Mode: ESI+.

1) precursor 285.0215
156.0120:100[C6H6NO2S+ from *S(=O)(=O)c1ccc(N)cc1] 285.0210:51[C10H10ClN4O2S+ precursor] 108.0437:14[C6H6NO+] 157.0148:7 92.0494:6[C6H6N+ from *c1ccc(N)cc1] 158.0088:3 130.0159:3 109.0455:2 82.0243:1 184.0699:1
What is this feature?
Best structure, with high confidence: Sulfachloropyridazine, Nc1ccc(S(=O)(=O)Nc2ccc(Cl)nn2)cc1 (C10H9ClN4O2S, [M+H]+). Likely class: Benzene and substituted derivatives. Elutes at 2.5 min.
Possible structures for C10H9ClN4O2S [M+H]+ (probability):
Sulfachloropyridazine, Nc1ccc(S(=O)(=O)Nc2ccc(Cl)nn2)cc1, p=0.91
Sulfaclozine, Nc1ccc(S(=O)(=O)Nc2cncc(Cl)n2)cc1, p=0.04
something else, p=0.05

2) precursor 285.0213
156.0112:100[C6H6NO2S+] 285.0212:64[C10H10ClN4O2S+ precursor] 108.0436:16[C6H6NO+] 92.0486:4[C6H6N+] 158.0068:3 157.0135:3 110.0589:2 109.0428:2 80.0514:1 130.0150:1
Which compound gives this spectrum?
Sulfachloropyridazine, C10H9ClN4O2S, [M+H]+, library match (level 2). SMILES Nc1ccc(S(=O)(=O)Nc2ccc(Cl)nn2)cc1 The spectrum does not separate it from Sulfaclozine (Nc1ccc(S(=O)(=O)Nc2cncc(Cl)n2)cc1). Belongs to Benzenoids > Benzene and substituted derivatives. Elutes at 2.5 min.

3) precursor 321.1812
303.1710:100[C17H23N2O3+ loss of H2O] 150.0918:69[C9H12NO+] 168.1014:69[C9H14NO2+] 178.0887:63 136.0759:48[C8H10NO+] 196.0971:36[C10H14NO3+] 108.0799:27[C7H10N+] 126.0912:27[C7H12NO+] 179.0945:26 293.1854:25[C16H25N2O3+ loss of CO]
Which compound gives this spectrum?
C17H25N2O4+; most likely C17H24N2O4 as [M+H]+. No structure assigned. Elutes at 2.8 min.

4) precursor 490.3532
490.3529:100[C29H48NO5+ precursor] 430.3322:52[C27H44NO3+ loss of C2H4O2] 431.3337:18 472.3423:10[C29H46NO4+ loss of H2O] 412.3231:10[C27H42NO2+ loss of C2H6O3] 273.2233:7 161.1328:5[C12H17+] 121.0636:4[C8H9O+] 383.2959:4[C26H39O2+] 473.3430:3
Which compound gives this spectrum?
C29H48NO5+; most likely C29H47NO5 as [M+H]+. No structure assigned. Likely class: Steroids and steroid derivatives. Elutes at 3.2 min.
Possible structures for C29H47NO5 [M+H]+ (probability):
CC(=O)OC1CC(CO)CNC12OC1CC3C4CCC5CC(O)CCC5(C)C4CCC3(C)C1C2C (in silico), p=0.15
CC(=O)OC1CCC2(C)C(CCC3C2CCC2(C)C3CC3OC4(NCC(CO)CC4O)C(C)C32)C1 (in silico), p=0.03
something else, p=0.82

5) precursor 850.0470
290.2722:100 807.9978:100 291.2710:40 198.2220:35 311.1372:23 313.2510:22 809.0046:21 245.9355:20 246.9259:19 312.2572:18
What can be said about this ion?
No annotation. Elutes at 3.7 min.

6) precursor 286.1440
286.1447:100[C17H20NO3+ precursor] 201.0558:53[C12H9O3+ loss of C5H11N] 115.0534:8[C9H7+] 135.0437:7[C8H7O2+] 171.0432:6[C11H7O2+] 202.0589:5 83.0859:4[C6H11+] 143.0511:4 202.0258:3 136.0410:2
Identity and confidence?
Ion formula C17H20NO3+; adduct and structure open. Likely class: Benzodioxoles. Elutes at 3.8 min.

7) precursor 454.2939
313.2765:100 454.2909:18[C21H45NO7P+ precursor] 314.2876:12 155.0084:12 282.2844:12 216.0613:8 393.2371:8[C19H38O6P+ loss of C2H7NO] 436.2859:6 410.8257:5 164.0793:5
Annotation?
[M+H]+ of LPE 16:0, C21H44NO7P (rule-based lipid annotation). Elutes at 4.7 min.

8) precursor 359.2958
359.2956:100[C24H39O2+ precursor] 163.1472:18[C12H19+] 149.1327:17[C11H17+] 341.2837:13[C24H37O+ loss of H2O] 249.1871:13 135.1168:12[C10H15+] 195.1400:12 323.2739:11[C24H35+ loss of 2 H2O] 177.1642:11[C13H21+] 121.1005:9[C9H13+]
What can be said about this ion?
Ion formula C24H39O2+; adduct and structure open. Likely class: Steroids and steroid derivatives. May be an in-source fragment. Elutes at 5.2 min.

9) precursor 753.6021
359.2945:100[C24H39O2+] 360.3005:41 195.1419:19 95.0871:18 341.2838:12[C24H37O+] 221.1596:12 135.1165:10[C10H15+] 235.1692:9[C15H23O2+] 137.1346:9 153.0910:8[C9H13O2+]
Annotation?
Ion formula C48H81O6+; adduct and structure open. Likely class: Steroids and steroid derivatives. Elutes at 5.2 min.

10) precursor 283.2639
265.2529:100[C18H33O+ loss of H2O] 247.2431:96[C18H31+ loss of 2 H2O] 153.1289:33 135.1171:31[C10H15+] 149.1320:29[C11H17+] 97.1004:29[C7H13+] 167.1447:27 83.0850:27[C6H11+] 195.1749:26[C13H23O+ loss of C5H12O] 181.1604:25
Identity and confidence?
Ion formula C18H35O2+; adduct and structure open. Elutes at 5.4 min.

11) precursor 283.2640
247.2423:100[C18H31+ loss of 2 H2O] 265.2535:94[C18H33O+ loss of H2O] 83.0841:30 167.1440:28[C11H19O+] 163.1472:28 283.2637:26[C18H35O2+ precursor] 177.1645:25 266.2566:23 97.1008:20[C7H13+] 135.1173:20[C10H15+]
Best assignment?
Ion formula C18H35O2+; adduct and structure open. Elutes at 5.4 min.

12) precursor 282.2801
282.2809:100[C18H36NO+ precursor] 265.2535:21[C18H33O+ loss of NH3] 247.2433:15[C18H31+ loss of H2O + NH3] 97.1001:5[C7H13+] 248.2456:4 83.0865:4[C6H11+] 128.1046:4 95.0841:4 191.1817:3 114.0935:3
Which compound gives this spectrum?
[M+H]+ of FA 18:1 amide, C18H35NO. Elutes at 6.4 min.

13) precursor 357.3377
303.3039:100[C22H39+ loss of 3 H2O] 321.3144:82[C22H41O+ loss of 2 H2O] 83.0852:73[C6H11+] 85.1011:64[C6H13+] 135.1173:62[C10H15+] 167.1441:52 149.1335:50 139.1121:46[C9H15O+] 111.1160:44[C8H15+] 109.1003:43[C8H13+]
What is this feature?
Level 3: related to the [M+H]+ ion of 16-hydroxypalmitic acid, O=C(O)CCCCCCCCCCCCCCCO, with +C6H12 (+84.0939 Da). (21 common, 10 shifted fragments) That gives C22H44O3 ([M+H]+). The link is tentative. Elutes at 6.8 min.

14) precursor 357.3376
321.3167:100[C22H41O+ loss of 2 H2O] 303.3046:45[C22H39+ loss of 3 H2O] 195.1749:33[C13H23O+] 85.1002:32[C6H13+] 181.1585:28[C12H21O+] 97.1012:24[C7H13+] 149.1328:23[C11H17+] 191.1816:23 153.1268:23[C10H17O+] 167.1429:22[C11H19O+]
What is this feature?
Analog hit: FA 22:1 | [M+H]+ | delta +18.0106 | +H2O. 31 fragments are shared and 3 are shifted. Ion formula C22H45O3+. Treat the relationship as a lead only. Elutes at 6.9 min.

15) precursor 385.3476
385.3477:100[C27H45O+ precursor] 97.0646:12[C6H9O+] 109.0650:12[C7H9O+] 367.3354:4[C27H43+ loss of H2O] 123.0394:3 83.0493:3[C5H7O+] 147.1114:2 219.1764:2 97.1002:2[C7H13+] 159.1189:2
Best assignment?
Ion formula C27H45O+; adduct and structure open. Likely class: Steroids and steroid derivatives. Elutes at 9.0 min.

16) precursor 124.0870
124.0875:100[C6H10N3+ precursor] 83.0601:2[C4H7N2+ loss of C2H3N] 83.0486:1 92.8977:1
Which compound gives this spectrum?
Ion formula C6H10N3+; adduct and structure open. Elutes at 9.2 min.

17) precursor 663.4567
663.4529:100[C42H64O4P+ precursor] 607.3921:99[C38H56O4P+ loss of C4H8] 439.2053:90[C26H32O4P+] 495.2674:88[C30H40O4P+] 327.0785:84 383.1429:70[C22H24O4P+] 551.3318:57 440.2054:37 608.3932:37 496.2709:29
What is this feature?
[M+H]+ of C42H63O4P. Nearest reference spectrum Tris(2,4-di-tert-butylphenyl)phosphate, CC(C)(C)c1ccc(OP(=O)(Oc2ccc(C(C)(C)C)cc2C(C)(C)C)Oc2ccc(C(C)(C)C)cc2C(C)(C)C)c(C(C)(C)C)c1; the fit is partial, so an isomer is as likely. Belongs to Organic acids and derivatives > Organic phosphoric acids and derivatives. Elutes at 9.9 min.

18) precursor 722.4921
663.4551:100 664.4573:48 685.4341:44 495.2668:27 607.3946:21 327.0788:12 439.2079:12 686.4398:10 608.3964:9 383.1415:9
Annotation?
No confident match or formula. Elutes at 9.9 min.

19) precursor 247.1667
124.0861:100[C6H10N3+] 125.0802:14 148.0872:14[C8H10N3+ loss of C4H9N3] 102.0906:7 109.0996:7 230.1359:7 165.1113:7 230.1549:6 204.9137:5
Identity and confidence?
Ion formula C12H19N6+; adduct and structure open. Elutes at 10.0 min.
